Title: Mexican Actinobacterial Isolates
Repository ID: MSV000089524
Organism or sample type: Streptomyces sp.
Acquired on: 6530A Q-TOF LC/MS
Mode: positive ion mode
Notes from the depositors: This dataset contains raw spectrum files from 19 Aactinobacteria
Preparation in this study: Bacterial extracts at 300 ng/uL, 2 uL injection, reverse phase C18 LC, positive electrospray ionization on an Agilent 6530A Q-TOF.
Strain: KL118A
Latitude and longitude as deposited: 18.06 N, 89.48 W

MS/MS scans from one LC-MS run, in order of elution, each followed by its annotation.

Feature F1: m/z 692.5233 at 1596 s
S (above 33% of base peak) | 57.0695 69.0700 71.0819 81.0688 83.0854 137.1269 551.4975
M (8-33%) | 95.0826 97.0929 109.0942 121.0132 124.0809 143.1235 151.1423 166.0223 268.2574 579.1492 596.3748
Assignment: Fragment formulas: 121.0132 C3H5O5+, 83.0854 C6H11+, 81.0688 C6H9+, 69.0700 C5H9+, 57.0695 C4H9+. PE 32:0, C37H74NO8P, [M+H]+; phosphatidylethanolamine by its class-specific fragments. Only the total of carbons and double bonds is known.

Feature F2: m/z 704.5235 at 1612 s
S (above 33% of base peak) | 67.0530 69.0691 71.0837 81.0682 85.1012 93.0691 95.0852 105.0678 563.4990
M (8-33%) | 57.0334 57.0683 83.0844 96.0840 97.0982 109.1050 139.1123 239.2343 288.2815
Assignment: Assigned ions: 95.0852 C7H11+, 93.0691 C7H9+, 81.0682 C6H9+, 71.0837 C5H11+, 69.0691 C5H9+, 67.0530 C5H7+. Fragments are those of a phosphatidylethanolamine. Mass fits PE 33:1, C38H74NO8P, as [M+H]+.

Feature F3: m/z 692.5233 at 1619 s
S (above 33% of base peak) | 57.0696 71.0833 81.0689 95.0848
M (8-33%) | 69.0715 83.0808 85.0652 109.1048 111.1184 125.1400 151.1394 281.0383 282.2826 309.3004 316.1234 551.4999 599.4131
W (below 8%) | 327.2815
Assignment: Peaks explained: 95.0848 C7H11+, 57.0696 C4H9+. Likely formula C37H74NO8P ([M+H]+, ion C37H75NO8P+). Class: Glycerophospholipids. (p = 0.96)
